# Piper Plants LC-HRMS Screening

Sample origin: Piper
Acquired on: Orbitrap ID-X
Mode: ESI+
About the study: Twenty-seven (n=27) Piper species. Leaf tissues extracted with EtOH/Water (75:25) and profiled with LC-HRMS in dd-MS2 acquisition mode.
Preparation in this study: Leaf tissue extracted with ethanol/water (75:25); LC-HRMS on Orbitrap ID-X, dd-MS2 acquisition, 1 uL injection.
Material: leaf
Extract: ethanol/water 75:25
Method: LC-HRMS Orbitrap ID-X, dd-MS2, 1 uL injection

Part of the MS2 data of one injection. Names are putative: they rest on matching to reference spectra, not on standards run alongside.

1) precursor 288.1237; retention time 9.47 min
# strong (40-100%)
135.044 [C8H7O2+]; 205.050 [C11H9O4+ (loss of C5H9N)]
# medium (10-40%)
86.096 [C5H12N+]; 110.060 [C6H8NO+]; 138.091 [C8H12NO+]; 190.026 [C10H6O4+•]
# weak (0-10%)
67.054; 69.070; 82.029 [C4H4NO+]; 82.065 [C5H8N+]; 84.081; 112.076 [C6H10NO+]; 131.049; 147.044; 153.115; 161.060; 162.031; 175.039 [C10H7O3+]
Tentative composition C16H18NO4+. This ion alone may not settle the call.

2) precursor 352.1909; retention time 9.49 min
# strong (40-100%)
98.060 [C5H8NO+]; 135.044 [C8H7O2+]
# medium (10-40%)
72.081 [C4H10N+]; 105.070 [C8H9+]; 129.070 [C10H9+]; 131.049 [C9H7O+]; 133.065 [C9H9O+]; 133.102 [C10H13+]; 151.063 [C8H9NO2+•]; 157.065 [C11H9O+]; 187.076 [C12H11O2+]; 204.139 [C13H18NO+]; 213.092 [C14H13O2+]
# weak (0-10%)
70.065 [C4H8N+]; 126.091 [C7H12NO+]; 131.085 [C10H11+]; 161.060 [C10H9O2+]; 173.104; 223.112 [C16H15O+]; 239.109; 253.123; 281.121
Composition C22H26NO3+; not identified further. Class: Benzodioxoles.

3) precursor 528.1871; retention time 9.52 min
# strong (40-100%)
235.060 [C12H11O5+]
# medium (10-40%)
72.081 [C4H10N+]; 98.060 [C5H8NO+]; 257.044 [C14H9O5+]; 259.060 [C14H11O5+]; 411.108 [C22H19O8+]; 439.102 [C23H19O9+ (loss of C4H11NO)]
# weak (0-10%)
128.071 [C6H10NO2+]; 165.055 [C9H9O3+]; 179.034 [C9H7O4+]; 205.049; 220.037; 229.050; 231.065; 287.056 [C15H11O6+]; 292.118; 300.124 [C17H18NO4+]; 302.103 [C16H16NO5+]; 328.118; 352.094; 353.102; 408.084
Ion C27H30NO10+, likely [M+H]+ of C27H29NO10; structure open.

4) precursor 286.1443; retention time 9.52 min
# strong (40-100%)
135.044 [C8H7O2+]; 201.055 [C12H9O3+ from *C(=O)C=CC=Cc1ccc2c(c1)OCO2]
# medium (10-40%)
69.070 [C5H9+]; 112.076 [C6H10NO+ from *C(=O)N1CCCCC1]; 115.054 [C9H7+]; 143.049 [C10H7O+]; 171.044 [C11H7O2+]
# weak (0-10%)
84.081 [C5H10N+ tetrahydropyridinium (piperidine type)]; 86.096 [C5H12N+ from *N1CCCCC1]; 151.099; 159.044 [C10H7O2+]; 173.060 [C11H9O2+ from *C=CC=Cc1ccc2c(c1)OCO2]; 286.144 [precursor]
Piperine, C17H19NO3, [M+H]+, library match (level 2). SMILES O=C(C=CC=Cc1ccc2c(c1)OCO2)N1CCCCC1 Isomers are not excluded. Compound class: Alkaloids and derivatives.

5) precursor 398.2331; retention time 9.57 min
# strong (40-100%)
72.081 [C4H10N+]; 135.044 [C8H7O2+]
# medium (10-40%)
98.060 [C5H8NO+]; 107.049 [C7H7O+]
# weak (0-10%)
67.054; 70.065 [C4H8N+]; 79.054 [C6H7+]; 93.070 [C7H9+]; 121.101 [C9H13+]; 123.044 [C7H7O2+]; 131.049; 131.086 [C10H11+]; 137.060 [C8H9O2+]; 149.024; 161.060 [C10H9O2+]; 173.060 [C11H9O2+]; 185.060; 213.092 [C14H13O2+]; 215.107; 227.108; 281.155; 398.234 [precursor]
Ion C24H32NO4+, likely [M+H]+ of C24H31NO4; structure open. Class: Benzodioxoles.
Chance of each structure for C24H31NO4 [M+H]+: O=C(C=CC=CCCCCCCC1OC1c1ccc2c(c1)OCO2)N1CCCC1 (in silico) 0.04; O=C(C=CC=CCCCCCC(O)C=Cc1ccc2c(c1)OCO2)N1CCCC1 (in silico) 0.03; O=C(C=CC1OC1CCCCCCC=Cc1ccc2c(c1)OCO2)N1CCCC1 (in silico) 0.03; O=C(C=CC=CC(O)CCCCCC=Cc1ccc2c(c1)OCO2)N1CCCC1 (in silico) 0.03; other 0.87

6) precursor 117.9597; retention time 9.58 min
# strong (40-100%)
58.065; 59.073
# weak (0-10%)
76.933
Unknown.

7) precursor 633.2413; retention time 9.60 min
# strong (40-100%)
328.115 [C16H19NNaO5+]
# medium (10-40%)
215.031 [C10H8NaO4+]; 313.092 [C14H17O8+]
# weak (0-10%)
98.060; 118.050; 121.049 [C4H9O4+]; 138.998; 159.825; 194.775; 245.125 [C12H18N2NaO2+]; 401.183; 481.056; 512.398; 633.239 [precursor]
Ion C32H38N2NaO10+, likely [2M+Na]+ of C16H19NO5; structure open. This ion alone may not settle the call.

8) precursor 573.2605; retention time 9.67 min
# strong (40-100%)
98.060 [C5H8NO+]; 205.050 [C11H9O4+]; 227.071 [C14H11O3+]; 276.124 [C15H18NO4+]
# medium (10-40%)
150.092 [C9H12NO+]; 169.065 [C12H9O+]; 175.039 [C10H7O3+]; 176.108 [C11H14NO+]; 178.086 [C10H12NO2+]; 197.060 [C13H9O2+]; 199.076 [C13H11O2+]; 204.103 [C12H14NO2+]; 246.113 [C14H16NO3+]; 257.081 [C15H13O4+]; 298.106 [C17H16NO4+]; 298.145 [C21H18N2+•]
# weak (0-10%)
135.044 [C8H7O2+]; 141.070 [C11H9+]; 165.055 [C9H9O3+]; 214.063; 275.176 [C16H23N2O2+]; 403.121
Ion C33H37N2O7+, likely [M+H]+ of C33H36N2O7; structure open. Class: Benzodioxoles.
